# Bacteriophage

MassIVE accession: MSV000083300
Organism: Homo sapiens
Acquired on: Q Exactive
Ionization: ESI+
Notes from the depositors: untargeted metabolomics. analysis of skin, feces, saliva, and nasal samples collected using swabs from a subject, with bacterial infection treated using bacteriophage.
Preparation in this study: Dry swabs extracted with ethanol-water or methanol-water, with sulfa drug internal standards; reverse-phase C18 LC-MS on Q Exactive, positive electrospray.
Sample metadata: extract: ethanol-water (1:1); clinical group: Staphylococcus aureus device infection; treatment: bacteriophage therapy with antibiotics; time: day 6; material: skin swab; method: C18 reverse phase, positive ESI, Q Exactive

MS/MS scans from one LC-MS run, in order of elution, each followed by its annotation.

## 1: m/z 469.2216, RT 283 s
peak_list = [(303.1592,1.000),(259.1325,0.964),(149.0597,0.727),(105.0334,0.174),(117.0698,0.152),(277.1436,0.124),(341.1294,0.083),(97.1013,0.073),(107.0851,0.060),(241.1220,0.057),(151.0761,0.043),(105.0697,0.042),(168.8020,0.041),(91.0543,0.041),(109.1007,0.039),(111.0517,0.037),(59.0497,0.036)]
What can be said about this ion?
Formula only (level 4): ion C27H33O7+; adduct uncertain.
Annotated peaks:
- 91.0543 = C7H7+
- 97.1013 = C7H13+
- 105.0334 = C7H5O+
- 105.0697 = C8H9+
- 107.0851 = C8H11+
- 117.0698 = C9H9+
- 149.0597 = C9H9O2+
- 151.0761 = C9H11O2+
- 241.1220 = C16H17O2+
- 259.1325 = C16H19O3+
- 277.1436 = C16H21O4+ loss of C11H12O3
- 303.1592 = C18H23O4+ loss of C9H10O3

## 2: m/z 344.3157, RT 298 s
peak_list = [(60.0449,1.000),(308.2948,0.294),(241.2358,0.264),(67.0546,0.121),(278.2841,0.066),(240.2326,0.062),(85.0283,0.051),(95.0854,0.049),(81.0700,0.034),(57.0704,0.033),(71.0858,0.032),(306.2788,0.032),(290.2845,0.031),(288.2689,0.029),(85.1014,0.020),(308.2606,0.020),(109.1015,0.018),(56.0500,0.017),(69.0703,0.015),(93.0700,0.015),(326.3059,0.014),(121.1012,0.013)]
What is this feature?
C20H42NO3+; most likely C20H41NO3 as [M+H]+. No structure assigned. (p = 0.95).
Annotated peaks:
- 60.0449 = C2H6NO+
- 67.0546 = C5H7+
- 85.0283 = C4H5O2+
- 95.0854 = C7H11+
- 240.2326 = C15H30NO+ loss of C5H12O2
- 278.2841 = C19H36N+ loss of CH6O3
- 308.2948 = C20H38NO+ loss of 2 H2O

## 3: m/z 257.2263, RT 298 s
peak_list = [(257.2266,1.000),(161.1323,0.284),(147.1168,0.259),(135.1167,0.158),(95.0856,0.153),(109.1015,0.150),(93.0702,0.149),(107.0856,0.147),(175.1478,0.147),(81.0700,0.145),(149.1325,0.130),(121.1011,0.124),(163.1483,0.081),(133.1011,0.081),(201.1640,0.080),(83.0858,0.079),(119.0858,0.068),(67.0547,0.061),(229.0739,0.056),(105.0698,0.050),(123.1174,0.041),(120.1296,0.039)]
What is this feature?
The ion is C19H29+. Likely class: Steroids and steroid derivatives. (p = 1.00).
Candidates, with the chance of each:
- Androstane-3,17-diol, CC12CCC3C(CCC4CC(O)CCC43C)C1CCC2O as [M+H-2H2O]+ 17%
- CC12CCCC1C1CC=C3CC(O)CCC3(C)C1CC2 as [M+H-H2O]+ 9%
- CC12CCCC=C1CCC1C2CCC2(C)C(O)CCC12 as [M+H-H2O]+ 9%
- something else 65%
Annotated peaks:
- 67.0547 = C5H7+ loss of C14H22
- 81.0700 = C6H9+ loss of C13H20
- 83.0858 = C6H11+ loss of C13H18
- 93.0702 = C7H9+ loss of C12H20
- 95.0856 = C7H11+ loss of C12H18
- 105.0698 = C8H9+ loss of C11H20
- 107.0856 = C8H11+ loss of C11H18
- 109.1015 = C8H13+ loss of C11H16
- 119.0858 = C9H11+ loss of C10H18
- 121.1011 = C9H13+ loss of C10H16
- 123.1174 = C9H15+ loss of C10H14
- 133.1011 = C10H13+ loss of C9H16
- 135.1167 = C10H15+ loss of C9H14
- 147.1168 = C11H15+ loss of C8H14
- 149.1325 = C11H17+ loss of C8H12
- 161.1323 = C12H17+ loss of C7H12
- 163.1483 = C12H19+ loss of C7H10
- 175.1478 = C13H19+ loss of C6H10
- 201.1640 = C15H21+ loss of C4H8
- 257.2266 = C19H29+ (precursor)

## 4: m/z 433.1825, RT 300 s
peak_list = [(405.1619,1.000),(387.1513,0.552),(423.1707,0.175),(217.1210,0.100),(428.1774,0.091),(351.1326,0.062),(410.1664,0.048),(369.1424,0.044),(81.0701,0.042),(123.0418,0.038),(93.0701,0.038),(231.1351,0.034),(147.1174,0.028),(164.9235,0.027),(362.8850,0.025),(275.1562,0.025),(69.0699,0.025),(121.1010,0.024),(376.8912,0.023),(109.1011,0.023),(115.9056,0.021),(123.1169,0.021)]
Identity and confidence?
No confident match or formula.

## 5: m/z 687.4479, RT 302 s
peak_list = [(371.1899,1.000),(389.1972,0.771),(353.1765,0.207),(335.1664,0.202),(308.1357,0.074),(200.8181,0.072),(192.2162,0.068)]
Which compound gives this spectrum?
No annotation.
